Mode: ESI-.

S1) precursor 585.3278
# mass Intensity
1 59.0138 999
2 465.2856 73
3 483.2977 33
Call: The ion is C30H49O11-. Class: Prenol lipids. Collision energy 27.5.
Peak formulas, by exact mass: 59.0138: C2H3O2- | 465.2856: C26H41O7- (C4H8O4 lost)

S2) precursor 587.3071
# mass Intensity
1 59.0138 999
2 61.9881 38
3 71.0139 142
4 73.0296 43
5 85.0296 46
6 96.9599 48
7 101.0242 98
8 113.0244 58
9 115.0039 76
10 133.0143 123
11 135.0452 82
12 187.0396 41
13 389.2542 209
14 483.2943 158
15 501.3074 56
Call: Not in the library, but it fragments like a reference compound (C=C1C(OC2OC(CO)C(O)C(O)C2O)CC2C(C)(C)C(O)CCC2(C)C1CCC(C)=CCOC(=O)CC(=O)O) offset by +18.0106 = +H2O. 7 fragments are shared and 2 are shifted. That gives C29H47O12-. The formula is firmer than the structure. Collision energy 27.5.
Peak formulas, by exact mass: 59.0138: C2H3O2- | 71.0139: C3H3O2- | 73.0296: C3H5O2- | 85.0296: C4H5O2- | 101.0242: C4H5O3- | 113.0244: C5H5O3- | 501.3074: C26H45O9- (C3H2O3 lost)

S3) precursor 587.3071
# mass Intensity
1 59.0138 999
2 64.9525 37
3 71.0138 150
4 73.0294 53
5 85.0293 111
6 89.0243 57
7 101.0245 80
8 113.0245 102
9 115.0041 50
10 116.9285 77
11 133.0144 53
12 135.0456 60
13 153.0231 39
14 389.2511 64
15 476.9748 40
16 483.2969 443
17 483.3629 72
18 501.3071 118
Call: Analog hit: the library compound | C=C1C(OC2OC(CO)C(O)C(O)C2O)CC2C(C)(C)C(O)CCC2(C)C1CCC(C)=CCOC(=O)CC(=O)O | [M-H]- | delta +18.0106 | +H2O. 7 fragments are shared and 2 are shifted. Ion formula C29H47O12-. Most simply water added: a hydrated form, or a less dehydrated ion of the same compound, position undetermined. The formula is firmer than the structure. Collision energy 27.5.
Peak formulas, by exact mass: 59.0138: C2H3O2- | 71.0138: C3H3O2- | 73.0294: C3H5O2- | 85.0293: C4H5O2- | 89.0243: C3H5O3- | 101.0245: C4H5O3- | 113.0245: C5H5O3- | 483.2969: C26H43O8- (C3H4O4 lost) | 501.3071: C26H45O9- (C3H2O3 lost)

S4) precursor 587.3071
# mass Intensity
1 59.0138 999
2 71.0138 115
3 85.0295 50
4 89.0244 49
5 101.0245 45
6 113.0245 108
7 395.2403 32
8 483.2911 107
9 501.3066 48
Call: Likely formula C29H48O12 ([M-H]-, ion C29H47O12-). Class: Prenol lipids. Collision energy 27.5.
Peak formulas, by exact mass: 59.0138: C2H3O2- | 71.0138: C3H3O2- | 85.0295: C4H5O2- | 89.0244: C3H5O3- | 101.0245: C4H5O3- | 113.0245: C5H5O3- | 501.3066: C26H45O9- (C3H2O3 lost)

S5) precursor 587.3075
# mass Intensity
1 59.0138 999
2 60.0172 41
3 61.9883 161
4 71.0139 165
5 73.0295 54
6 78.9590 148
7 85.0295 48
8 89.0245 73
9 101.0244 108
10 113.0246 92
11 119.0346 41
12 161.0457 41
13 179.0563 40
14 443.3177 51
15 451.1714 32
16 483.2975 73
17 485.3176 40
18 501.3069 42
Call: The ion is C29H47O12-. Class: Prenol lipids. Collision energy 27.5.
Peak formulas, by exact mass: 59.0138: C2H3O2- | 71.0139: C3H3O2- | 73.0295: C3H5O2- | 85.0295: C4H5O2- | 89.0245: C3H5O3- | 101.0244: C4H5O3- | 113.0246: C5H5O3- | 119.0346: C4H7O4- | 161.0457: C6H9O5- | 179.0563: C6H11O6- | 483.2975: C26H43O8- (C3H4O4 lost) | 501.3069: C26H45O9- (C3H2O3 lost)

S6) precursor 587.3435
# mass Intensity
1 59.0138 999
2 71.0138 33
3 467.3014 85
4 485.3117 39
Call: Ion formula probably C30H51O11-. Collision energy 27.5.
Peak formulas, by exact mass: 59.0138: C2H3O2- | 467.3014: C26H43O7- (C4H8O4 lost)

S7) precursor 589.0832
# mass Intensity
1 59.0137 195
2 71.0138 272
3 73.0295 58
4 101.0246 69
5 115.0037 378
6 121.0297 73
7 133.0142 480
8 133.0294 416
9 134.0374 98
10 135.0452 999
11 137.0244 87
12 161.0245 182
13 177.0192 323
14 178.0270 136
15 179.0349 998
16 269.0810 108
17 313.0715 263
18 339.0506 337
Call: Likely formula C26H22O16 ([M-H]-, ion C26H21O16-). Collision energy 27.5.
Peak formulas, by exact mass: 59.0137: C2H3O2- | 71.0138: C3H3O2- | 73.0295: C3H5O2- | 101.0246: C4H5O3- | 115.0037: C4H3O4- | 121.0297: C7H5O2- | 133.0142: C4H5O5- | 133.0294: C8H5O2- | 135.0452: C8H7O2- | 137.0244: C7H5O3- | 161.0245: C9H5O3- | 177.0192: C9H5O4- | 178.0270: C9H6O4-• | 179.0349: C9H7O4-

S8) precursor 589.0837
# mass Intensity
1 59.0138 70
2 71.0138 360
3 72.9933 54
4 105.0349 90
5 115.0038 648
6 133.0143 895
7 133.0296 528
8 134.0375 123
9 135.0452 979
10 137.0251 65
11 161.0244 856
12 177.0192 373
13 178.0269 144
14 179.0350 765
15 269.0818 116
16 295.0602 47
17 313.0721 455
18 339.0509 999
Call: Likely formula C26H22O16 ([M-H]-, ion C26H21O16-). Collision energy 27.5.
Peak formulas, by exact mass: 59.0138: C2H3O2- | 71.0138: C3H3O2- | 72.9933: C2HO3- | 105.0349: C7H5O- | 115.0038: C4H3O4- | 133.0143: C4H5O5- | 133.0296: C8H5O2- | 134.0375: C8H6O2-• | 135.0452: C8H7O2- | 137.0251: C7H5O3- | 161.0244: C9H5O3- | 177.0192: C9H5O4- | 178.0269: C9H6O4-• | 179.0350: C9H7O4- | 269.0818: C16H13O4- | 313.0721: C17H13O6- | 339.0509: C18H11O7-

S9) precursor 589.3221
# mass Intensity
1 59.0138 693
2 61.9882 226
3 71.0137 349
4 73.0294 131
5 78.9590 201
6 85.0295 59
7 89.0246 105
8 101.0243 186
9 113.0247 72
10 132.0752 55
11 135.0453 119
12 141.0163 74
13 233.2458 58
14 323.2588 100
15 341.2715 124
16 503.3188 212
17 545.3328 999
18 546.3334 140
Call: The ion is C29H49O12-. Collision energy 27.5.
Peak formulas, by exact mass: 59.0138: C2H3O2- | 71.0137: C3H3O2- | 73.0294: C3H5O2- | 85.0295: C4H5O2- | 89.0246: C3H5O3- | 101.0243: C4H5O3- | 113.0247: C5H5O3- | 135.0453: C8H7O2- | 341.2715: C20H37O4- | 545.3328: C28H49O10- (CO2 lost)

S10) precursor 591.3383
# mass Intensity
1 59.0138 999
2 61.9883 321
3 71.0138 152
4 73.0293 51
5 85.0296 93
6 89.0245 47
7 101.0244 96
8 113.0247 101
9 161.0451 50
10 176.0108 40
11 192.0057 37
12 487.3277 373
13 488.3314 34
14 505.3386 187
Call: The ion is C29H51O12-. Collision energy 27.5.
Peak formulas, by exact mass: 59.0138: C2H3O2- | 71.0138: C3H3O2- | 73.0293: C3H5O2- | 85.0296: C4H5O2- | 89.0245: C3H5O3- | 101.0244: C4H5O3- | 113.0247: C5H5O3- | 161.0451: C6H9O5- | 487.3277: C26H47O8- (C3H4O4 lost) | 505.3386: C26H49O9- (C3H2O3 lost)

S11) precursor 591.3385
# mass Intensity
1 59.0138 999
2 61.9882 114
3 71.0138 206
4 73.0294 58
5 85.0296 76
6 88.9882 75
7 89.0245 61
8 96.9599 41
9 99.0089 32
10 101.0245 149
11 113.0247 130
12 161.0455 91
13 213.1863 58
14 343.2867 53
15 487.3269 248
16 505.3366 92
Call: The ion is C29H51O12-. Collision energy 27.5.
Peak formulas, by exact mass: 59.0138: C2H3O2- | 71.0138: C3H3O2- | 73.0294: C3H5O2- | 85.0296: C4H5O2- | 88.9882: C2HO4- | 89.0245: C3H5O3- | 101.0245: C4H5O3- | 113.0247: C5H5O3- | 161.0455: C6H9O5- | 213.1863: C13H25O2- | 343.2867: C20H39O4-

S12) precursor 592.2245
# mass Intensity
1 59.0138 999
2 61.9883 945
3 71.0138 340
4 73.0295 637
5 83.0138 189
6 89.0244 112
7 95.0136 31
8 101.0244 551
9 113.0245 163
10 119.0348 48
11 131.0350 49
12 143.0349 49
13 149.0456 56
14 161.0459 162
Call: Formula only (level 4): ion C25H38NO15-; adduct uncertain. Collision energy 27.5.
Peak formulas, by exact mass: 59.0138: C2H3O2- | 71.0138: C3H3O2- | 73.0295: C3H5O2- | 83.0138: C4H3O2- | 89.0244: C3H5O3- | 101.0244: C4H5O3- | 113.0245: C5H5O3- | 119.0348: C4H7O4- | 131.0350: C5H7O4- | 143.0349: C6H7O4- | 149.0456: C5H9O5- | 161.0459: C6H9O5-

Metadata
Source given for the study: Adiantum capillus-veneris
Mass spectrometer: Q Exactive
Data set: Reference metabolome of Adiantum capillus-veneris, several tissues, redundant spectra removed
